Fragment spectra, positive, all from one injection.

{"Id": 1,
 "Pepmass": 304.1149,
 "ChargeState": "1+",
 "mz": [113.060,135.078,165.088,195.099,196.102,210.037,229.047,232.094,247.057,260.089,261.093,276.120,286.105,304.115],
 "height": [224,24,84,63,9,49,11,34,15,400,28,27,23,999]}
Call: Likely formula C14H19NO5 ([M+Na]+, ion C14H19NNaO5+). Confidence 0.94. RT 3.1 min.
Peak formulas, by exact mass: 113.060: C6H9O2+; 135.078: C7H12NaO+; 165.088: C8H14NaO2+; 195.099: C9H16NaO3+; 210.037: C7H9NNaO5+; 232.094: C11H15NNaO3+; 260.089: C12H15NNaO4+; 276.120: C13H19NNaO4+; 286.105: C14H17NNaO4+; 304.115: precursor

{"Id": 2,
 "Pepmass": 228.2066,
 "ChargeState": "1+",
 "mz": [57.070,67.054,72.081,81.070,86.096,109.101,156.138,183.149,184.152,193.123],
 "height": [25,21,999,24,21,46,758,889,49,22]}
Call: The ion is C12H26N3O+. Confidence 0.92. RT 3.5 min.
Peak formulas, by exact mass: 72.081: C4H10N+; 109.101: C8H13+; 156.138: C9H18NO+; 183.149: C10H19N2O+

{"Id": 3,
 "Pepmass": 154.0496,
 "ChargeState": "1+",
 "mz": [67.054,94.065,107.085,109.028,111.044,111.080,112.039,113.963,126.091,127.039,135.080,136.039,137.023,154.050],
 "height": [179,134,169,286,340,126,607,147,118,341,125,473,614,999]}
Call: The ion is C7H8NO3+. Confidence 1.00. RT 3.1 min.
Peak formulas, by exact mass: 67.054: C5H7+; 109.028: C6H5O2+; 111.044: C6H7O2+; 112.039: C5H6NO2+; 127.039: C6H7O3+; 136.039: C7H6NO2+; 137.023: C7H5O3+; 154.050: precursor

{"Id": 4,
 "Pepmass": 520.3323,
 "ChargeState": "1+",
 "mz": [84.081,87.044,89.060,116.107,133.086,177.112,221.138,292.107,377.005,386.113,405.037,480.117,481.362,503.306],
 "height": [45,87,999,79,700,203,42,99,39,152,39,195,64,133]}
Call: The ion is C22H50NO12+. Confidence 0.98. RT 3.1 min.
Peak formulas, by exact mass: 87.044: C4H7O2+; 89.060: C4H9O2+; 133.086: C6H13O3+; 177.112: C8H17O4+; 221.138: C10H21O5+; 503.306: C22H47O12+

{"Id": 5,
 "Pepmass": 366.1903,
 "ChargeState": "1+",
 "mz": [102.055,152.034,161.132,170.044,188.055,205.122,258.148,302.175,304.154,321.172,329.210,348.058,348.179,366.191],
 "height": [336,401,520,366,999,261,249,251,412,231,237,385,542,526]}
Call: Likely formula C19H27NO6 ([M+H]+, ion C19H28NO6+). Confidence 0.94. RT 4.4 min.
Peak formulas, by exact mass: 102.055: C4H8NO2+; 152.034: C7H6NO3+; 161.132: C12H17+; 170.044: C7H8NO4+; 188.055: C7H10NO5+; 205.122: C13H17O2+; 258.148: C16H20NO2+; 302.175: C18H24NO3+; 304.154: C17H22NO4+; 348.179: C19H26NO5+; 366.191: precursor

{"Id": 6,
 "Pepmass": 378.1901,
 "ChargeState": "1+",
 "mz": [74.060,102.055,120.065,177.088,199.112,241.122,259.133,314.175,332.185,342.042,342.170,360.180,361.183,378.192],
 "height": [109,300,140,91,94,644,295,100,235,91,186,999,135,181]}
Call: Likely formula C20H27NO6 ([M+H]+, ion C20H28NO6+). Confidence 0.82. RT 4.2 min.
Peak formulas, by exact mass: 74.060: C3H8NO+; 102.055: C4H8NO2+; 120.065: C4H10NO3+; 199.112: C14H15O+; 241.122: C16H17O2+; 259.133: C16H19O3+; 314.175: C19H24NO3+; 332.185: C19H26NO4+; 342.170: C20H24NO4+; 360.180: C20H26NO5+; 378.192: precursor

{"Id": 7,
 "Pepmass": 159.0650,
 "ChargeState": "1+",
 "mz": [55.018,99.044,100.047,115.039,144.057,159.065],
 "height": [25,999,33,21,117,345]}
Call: The ion is C7H11O4+. Confidence 0.92. RT 3.7 min.
Candidates for C7H10O4 [M+H]+, with the chance of each: methyl 4,5-dioxohexanoate, COC(=O)CCC(=O)C(C)=O (0.06); 1,4-dioxonane-5,9-dione, O=C1CCCC(=O)OCCO1 (0.04); something else (0.90)
Peak formulas, by exact mass: 99.044: C5H7O2+; 159.065: precursor

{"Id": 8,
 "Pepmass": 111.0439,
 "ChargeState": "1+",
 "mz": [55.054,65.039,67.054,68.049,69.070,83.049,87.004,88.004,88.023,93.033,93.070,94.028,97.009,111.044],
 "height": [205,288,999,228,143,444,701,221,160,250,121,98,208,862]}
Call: The ion is C6H7O2+. Confidence 1.00. RT 3.0 min.
Peak formulas, by exact mass: 55.054: C4H7+; 65.039: C5H5+; 67.054: C5H7+; 83.049: C5H7O+; 93.033: C6H5O+; 111.044: precursor

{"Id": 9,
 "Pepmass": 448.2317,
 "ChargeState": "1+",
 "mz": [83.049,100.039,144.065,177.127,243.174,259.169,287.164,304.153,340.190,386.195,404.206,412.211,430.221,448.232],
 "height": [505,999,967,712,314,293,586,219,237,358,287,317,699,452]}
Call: Likely formula C24H33NO7 ([M+H]+, ion C24H34NO7+). Confidence 0.94. RT 3.8 min.
Peak formulas, by exact mass: 83.049: C5H7O+; 100.039: C4H6NO2+; 144.065: C6H10NO3+; 177.127: C12H17O+; 243.174: C17H23O+; 259.169: C17H23O2+; 287.164: C18H23O3+; 304.153: C17H22NO4+; 340.190: C21H26NO3+; 386.195: C22H28NO5+; 404.206: C22H30NO6+; 412.211: C24H30NO5+; 430.221: C24H32NO6+; 448.232: precursor

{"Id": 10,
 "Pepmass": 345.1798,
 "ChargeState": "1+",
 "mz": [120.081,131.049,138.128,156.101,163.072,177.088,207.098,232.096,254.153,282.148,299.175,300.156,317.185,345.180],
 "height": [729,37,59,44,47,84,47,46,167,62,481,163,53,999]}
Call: Likely formula C19H24N2O4 ([M+H]+, ion C19H25N2O4+). Confidence 0.75. RT 4.5 min.
Peak formulas, by exact mass: 120.081: C8H10N+; 131.049: C9H7O+; 138.128: C9H16N+; 156.101: C8H14NO2+; 232.096: C13H14NO3+; 254.153: C17H20NO+; 282.148: C18H20NO2+; 299.175: C18H23N2O2+; 317.185: C18H25N2O3+; 345.180: precursor

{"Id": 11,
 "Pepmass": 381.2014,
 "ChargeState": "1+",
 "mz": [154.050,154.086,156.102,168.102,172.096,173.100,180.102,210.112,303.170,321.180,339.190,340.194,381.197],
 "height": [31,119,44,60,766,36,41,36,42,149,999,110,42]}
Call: Tentative composition C19H29N2O6+. Confidence 0.74. RT 4.4 min.
Peak formulas, by exact mass: 154.086: C8H12NO2+; 156.102: C8H14NO2+; 168.102: C9H14NO2+; 172.096: C8H14NO3+; 180.102: C10H14NO2+; 303.170: C17H23N2O3+; 321.180: C17H25N2O4+; 339.190: C17H27N2O5+; 381.197: precursor

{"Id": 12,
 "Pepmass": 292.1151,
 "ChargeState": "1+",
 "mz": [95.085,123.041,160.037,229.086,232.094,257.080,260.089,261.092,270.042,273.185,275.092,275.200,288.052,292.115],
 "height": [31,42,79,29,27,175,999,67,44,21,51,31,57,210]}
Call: Likely formula C13H19NO5 ([M+Na]+, ion C13H19NNaO5+). Confidence 0.91. RT 4.1 min.
Peak formulas, by exact mass: 123.041: C5H8NaO2+; 160.037: C7H7NNaO2+; 260.089: C12H15NNaO4+; 292.115: precursor

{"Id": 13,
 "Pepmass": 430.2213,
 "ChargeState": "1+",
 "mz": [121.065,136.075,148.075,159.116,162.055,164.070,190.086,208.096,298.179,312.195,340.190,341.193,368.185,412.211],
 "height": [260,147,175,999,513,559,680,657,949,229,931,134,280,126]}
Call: The ion is C24H32NO6+. Confidence 0.96. RT 3.7 min.
Peak formulas, by exact mass: 121.065: C8H9O+; 136.075: C8H10NO+; 148.075: C9H10NO+; 159.116: C12H15+; 162.055: C9H8NO2+; 164.070: C9H10NO2+; 190.086: C11H12NO2+; 208.096: C11H14NO3+; 298.179: C19H24NO2+; 312.195: C20H26NO2+; 340.190: C21H26NO3+; 368.185: C22H26NO4+; 412.211: C24H30NO5+

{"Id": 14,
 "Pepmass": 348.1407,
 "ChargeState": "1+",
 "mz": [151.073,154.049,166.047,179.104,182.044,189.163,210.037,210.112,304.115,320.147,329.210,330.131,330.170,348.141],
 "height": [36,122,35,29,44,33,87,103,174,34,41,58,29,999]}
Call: Likely formula C16H23NO6 ([M+Na]+, ion C16H23NNaO6+). Confidence 0.96. RT 3.9 min.
Peak formulas, by exact mass: 151.073: C7H12NaO2+; 154.049: C7H8NO3+; 166.047: C6H9NNaO3+; 179.104: C9H16NaO2+; 182.044: C8H8NO4+; 189.163: C14H21+; 210.037: C7H9NNaO5+; 210.112: C11H16NO3+; 304.115: C14H19NNaO5+; 320.147: C15H23NNaO5+; 330.131: C16H21NNaO5+; 348.141: precursor

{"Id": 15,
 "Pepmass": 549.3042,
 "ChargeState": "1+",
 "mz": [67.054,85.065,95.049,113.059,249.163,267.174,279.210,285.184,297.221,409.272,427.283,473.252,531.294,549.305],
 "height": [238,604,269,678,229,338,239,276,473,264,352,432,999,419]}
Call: The ion is C30H45O9+. Confidence 0.99. RT 4.3 min.
Peak formulas, by exact mass: 67.054: C5H7+; 85.065: C5H9O+; 95.049: C6H7O+; 113.059: C6H9O2+; 249.163: C19H21+; 267.174: C19H23O+; 279.210: C21H27+; 285.184: C19H25O2+; 297.221: C21H29O+; 409.272: C27H37O3+; 427.283: C27H39O4+; 473.252: C27H37O7+; 531.294: C30H43O8+; 549.305: precursor

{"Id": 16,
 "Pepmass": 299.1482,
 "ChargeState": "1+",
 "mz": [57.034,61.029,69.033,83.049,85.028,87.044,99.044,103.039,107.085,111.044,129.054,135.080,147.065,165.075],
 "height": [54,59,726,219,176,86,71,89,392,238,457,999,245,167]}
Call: Likely formula C15H22O6 ([M+H]+, ion C15H23O6+). Confidence 0.98. RT 3.3 min.
Candidates for C15H22O6 [M+H]+, with the chance of each: Cc1ccc(C2OCC(O)C(C(O)C(O)CO)O2)cc1C (0.14); Cc1ccc(C2OC(CO)C(O)C(C(O)CO)O2)cc1C (0.11); Cc1ccc(C2OCC(O)C(C(O)C(O)CO)O2)c(C)c1 (0.05); something else (0.70)
Peak formulas, by exact mass: 57.034: C3H5O+; 61.029: C2H5O2+; 69.033: C4H5O+; 83.049: C5H7O+; 85.028: C4H5O2+; 87.044: C4H7O2+; 99.044: C5H7O2+; 103.039: C4H7O3+; 107.085: C8H11+; 111.044: C6H7O2+; 129.054: C6H9O3+; 135.080: C9H11O+; 147.065: C6H11O4+; 165.075: C6H13O5+

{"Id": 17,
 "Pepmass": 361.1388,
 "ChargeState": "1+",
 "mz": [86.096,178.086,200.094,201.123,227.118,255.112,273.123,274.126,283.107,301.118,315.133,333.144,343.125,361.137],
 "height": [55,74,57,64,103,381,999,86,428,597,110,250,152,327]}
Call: Likely formula C18H20N2O6 ([M+H]+, ion C18H21N2O6+). Confidence 0.97. RT 3.1 min.
Candidates for C18H20N2O6 [M+H]+, with the chance of each: CC1=C(CCC(=O)O)C(=Cc2[nH]c(C=O)c(C)c2CCC(=O)O)NC1=O (in silico) (0.09); Cc1c(-c2[nH]c(C=O)c(CCC(=O)O)c2C)[nH]c(C=O)c1CCC(=O)O (in silico) (0.03); Cc1c(C=O)[nH]c(-c2[nH]c(C=O)c(C)c2CCC(=O)O)c1CCC(=O)O (in silico) (0.03); something else (0.85)
Peak formulas, by exact mass: 86.096: C5H12N+; 178.086: C10H12NO2+; 227.118: C14H15N2O+; 255.112: C15H15N2O2+; 273.123: C15H17N2O3+; 283.107: C16H15N2O3+; 301.118: C16H17N2O4+; 315.133: C17H19N2O4+; 333.144: C17H21N2O5+; 361.137: precursor

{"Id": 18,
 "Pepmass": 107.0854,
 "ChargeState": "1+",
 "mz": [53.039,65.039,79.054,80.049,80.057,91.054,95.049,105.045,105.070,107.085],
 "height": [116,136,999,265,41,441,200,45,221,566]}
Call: The ion is C8H11+. Confidence 1.00. RT 3.0 min.
Candidates for C8H12O [M+H-H2O]+, with the chance of each: 2,5-dimethylcyclohexa-2,4-dien-1-ol, CC1=CC=C(C)C(O)C1 (0.07); 1,5-dimethylcyclohexa-2,4-dien-1-ol, CC1=CC=CC(C)(O)C1 (0.06); 1,4-dimethylcyclohexa-2,4-dien-1-ol, CC1=CCC(C)(O)C=C1 (0.05); something else (0.82)
Peak formulas, by exact mass: 53.039: C4H5+; 65.039: C5H5+; 79.054: C6H7+; 91.054: C7H7+; 107.085: precursor

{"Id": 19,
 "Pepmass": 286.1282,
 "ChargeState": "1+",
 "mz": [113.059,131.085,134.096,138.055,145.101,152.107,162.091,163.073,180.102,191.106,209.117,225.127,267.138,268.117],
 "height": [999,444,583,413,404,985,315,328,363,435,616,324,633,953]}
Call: Tentative composition C13H20NO6+. Confidence 0.59. RT 3.8 min.
Peak formulas, by exact mass: 113.059: C6H9O2+; 131.085: C10H11+; 134.096: C9H12N+; 138.055: C7H8NO2+; 145.101: C11H13+; 152.107: C9H14NO+; 162.091: C10H12NO+; 180.102: C10H14NO2+; 191.106: C12H15O2+; 209.117: C12H17O3+; 268.117: C13H18NO5+

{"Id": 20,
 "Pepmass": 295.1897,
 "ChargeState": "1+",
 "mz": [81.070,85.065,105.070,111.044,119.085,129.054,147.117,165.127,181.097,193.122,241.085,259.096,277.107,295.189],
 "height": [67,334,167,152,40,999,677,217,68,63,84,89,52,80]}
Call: Likely formula C17H26O4 ([M+H]+, ion C17H27O4+). Confidence 0.76. RT 3.8 min.
Peak formulas, by exact mass: 81.070: C6H9+; 85.065: C5H9O+; 105.070: C8H9+; 111.044: C6H7O2+; 119.085: C9H11+; 129.054: C6H9O3+; 147.117: C11H15+; 165.127: C11H17O+; 193.122: C12H17O2+; 295.189: precursor

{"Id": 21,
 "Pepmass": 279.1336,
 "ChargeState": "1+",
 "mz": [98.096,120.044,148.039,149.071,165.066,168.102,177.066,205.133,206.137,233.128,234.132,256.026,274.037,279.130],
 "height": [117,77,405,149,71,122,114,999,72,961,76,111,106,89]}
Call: Tentative composition C14H19N2O4+. Confidence 0.69. RT 3.2 min.
Peak formulas, by exact mass: 98.096: C6H12N+; 120.044: C7H6NO+; 148.039: C8H6NO2+; 149.071: C8H9N2O+; 165.066: C8H9N2O2+; 168.102: C9H14NO2+; 177.066: C9H9N2O2+; 205.133: C12H17N2O+; 233.128: C13H17N2O2+; 279.130: precursor

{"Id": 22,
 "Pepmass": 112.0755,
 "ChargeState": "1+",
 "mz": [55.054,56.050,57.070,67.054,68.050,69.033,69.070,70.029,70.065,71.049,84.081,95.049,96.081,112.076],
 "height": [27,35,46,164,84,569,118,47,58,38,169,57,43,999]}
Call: The ion is C6H10NO+. Confidence 1.00. RT 3.1 min.
Candidates for C6H9NO [M+H]+, with the chance of each: N-Vinyl-2-pyrrolidone, C=CN1CCCC1=O (0.13); something else (0.87)
Peak formulas, by exact mass: 55.054: C4H7+; 56.050: C3H6N+; 57.070: C4H9+; 67.054: C5H7+; 68.050: C4H6N+; 69.033: C4H5O+; 69.070: C5H9+; 70.029: C3H4NO+; 70.065: C4H8N+; 71.049: C4H7O+; 84.081: C5H10N+; 95.049: C6H7O+; 112.076: precursor

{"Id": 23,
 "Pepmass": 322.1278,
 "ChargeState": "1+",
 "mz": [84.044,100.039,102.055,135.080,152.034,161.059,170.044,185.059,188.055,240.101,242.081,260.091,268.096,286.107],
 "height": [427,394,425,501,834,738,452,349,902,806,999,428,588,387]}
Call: Likely formula C16H19NO6 ([M+H]+, ion C16H20NO6+). Confidence 0.98. RT 3.8 min.
Peak formulas, by exact mass: 84.044: C4H6NO+; 100.039: C4H6NO2+; 102.055: C4H8NO2+; 135.080: C9H11O+; 152.034: C7H6NO3+; 161.059: C10H9O2+; 170.044: C7H8NO4+; 185.059: C12H9O2+; 188.055: C7H10NO5+; 240.101: C15H14NO2+; 242.081: C14H12NO3+; 260.091: C14H14NO4+; 268.096: C16H14NO3+; 286.107: C16H16NO4+

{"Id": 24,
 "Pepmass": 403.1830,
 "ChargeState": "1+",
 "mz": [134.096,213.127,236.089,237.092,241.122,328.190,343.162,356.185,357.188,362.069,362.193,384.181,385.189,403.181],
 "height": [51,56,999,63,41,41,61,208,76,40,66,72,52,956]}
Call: The ion is C19H28N2NaO6+. This ion alone may not settle the call. Confidence 0.90. RT 4.4 min.
Peak formulas, by exact mass: 134.096: C9H12N+; 213.127: C15H17O+; 236.089: C10H15NNaO4+; 241.122: C16H17O2+; 343.162: C17H24N2NaO4+; 403.181: precursor

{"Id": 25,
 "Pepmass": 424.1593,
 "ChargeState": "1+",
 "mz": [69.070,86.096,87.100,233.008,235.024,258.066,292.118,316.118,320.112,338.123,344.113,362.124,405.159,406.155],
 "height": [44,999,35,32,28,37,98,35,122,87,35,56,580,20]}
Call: Likely formula C20H25NO9 ([M+H]+, ion C20H26NO9+). Confidence 0.94. RT 3.4 min.
Peak formulas, by exact mass: 69.070: C5H9+; 86.096: C5H12N+; 292.118: C15H18NO5+; 320.112: C16H18NO6+; 338.123: C16H20NO7+; 362.124: C18H20NO7+

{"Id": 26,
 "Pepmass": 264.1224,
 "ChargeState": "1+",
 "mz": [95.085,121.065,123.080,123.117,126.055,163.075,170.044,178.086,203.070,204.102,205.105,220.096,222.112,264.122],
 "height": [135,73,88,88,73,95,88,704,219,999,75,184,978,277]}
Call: The ion is C14H18NO4+. Confidence 1.00. RT 3.2 min.
Peak formulas, by exact mass: 95.085: C7H11+; 121.065: C8H9O+; 123.080: C8H11O+; 123.117: C9H15+; 126.055: C6H8NO2+; 163.075: C10H11O2+; 170.044: C7H8NO4+; 178.086: C10H12NO2+; 203.070: C12H11O3+; 204.102: C12H14NO2+; 220.096: C12H14NO3+; 222.112: C12H16NO3+; 264.122: precursor

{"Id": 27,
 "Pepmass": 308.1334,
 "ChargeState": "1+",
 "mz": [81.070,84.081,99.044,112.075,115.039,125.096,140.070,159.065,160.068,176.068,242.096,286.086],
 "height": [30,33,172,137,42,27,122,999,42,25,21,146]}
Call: Likely formula C12H18O8 ([M+NH4]+, ion C12H22NO8+). Confidence 0.95. RT 3.8 min.
Peak formulas, by exact mass: 99.044: C5H7O2+; 115.039: C5H7O3+; 159.065: C7H11O4+

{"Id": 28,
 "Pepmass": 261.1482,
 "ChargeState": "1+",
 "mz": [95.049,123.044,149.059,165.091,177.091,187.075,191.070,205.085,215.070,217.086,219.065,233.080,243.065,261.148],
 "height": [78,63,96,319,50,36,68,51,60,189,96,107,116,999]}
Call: The ion is C16H21O3+. Confidence 0.99. RT 3.7 min.
Peak formulas, by exact mass: 95.049: C6H7O+; 123.044: C7H7O2+; 149.059: C9H9O2+; 165.091: C10H13O2+; 177.091: C11H13O2+; 187.075: C12H11O2+; 191.070: C11H11O3+; 205.085: C12H13O3+; 217.086: C13H13O3+; 261.148: precursor

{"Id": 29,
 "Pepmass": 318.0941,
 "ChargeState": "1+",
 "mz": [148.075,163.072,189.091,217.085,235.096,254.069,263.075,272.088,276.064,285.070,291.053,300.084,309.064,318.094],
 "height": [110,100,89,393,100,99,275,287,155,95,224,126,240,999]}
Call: Likely formula C14H17NO6 ([M+Na]+, ion C14H17NNaO6+). Confidence 0.91. RT 3.5 min.
Peak formulas, by exact mass: 148.075: C9H10NO+; 163.072: C8H12NaO2+; 189.091: C12H13O2+; 217.085: C13H13O3+; 235.096: C13H15O4+; 263.075: C11H14NNaO5+•; 272.088: C13H15NNaO4+; 300.084: C14H15NNaO5+; 318.094: precursor

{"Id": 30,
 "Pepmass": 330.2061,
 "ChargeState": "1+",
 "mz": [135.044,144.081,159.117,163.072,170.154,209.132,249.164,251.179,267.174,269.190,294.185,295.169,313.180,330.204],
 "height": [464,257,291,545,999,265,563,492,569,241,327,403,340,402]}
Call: The ion is C20H28NO3+. Confidence 0.95. RT 3.5 min.
Peak formulas, by exact mass: 135.044: C8H7O2+; 159.117: C12H15+; 170.154: C10H20NO+; 209.132: C16H17+; 249.164: C19H21+; 251.179: C19H23+; 267.174: C19H23O+; 269.190: C19H25O+; 294.185: C20H24NO+; 295.169: C20H23O2+; 313.180: C20H25O3+; 330.204: precursor

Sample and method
Sample origin: Alternaria
MS platform: Q Exactive
Preparation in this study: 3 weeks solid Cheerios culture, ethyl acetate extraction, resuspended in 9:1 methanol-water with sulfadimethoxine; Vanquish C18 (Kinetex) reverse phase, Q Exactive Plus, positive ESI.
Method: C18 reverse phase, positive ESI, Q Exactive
Extract: ethyl acetate
Material: fungal culture extract
Time: 3 weeks
Study: Chemical and Genetic Fungal Diversity
Tags: LCMS, ALTERNARIA
Accession: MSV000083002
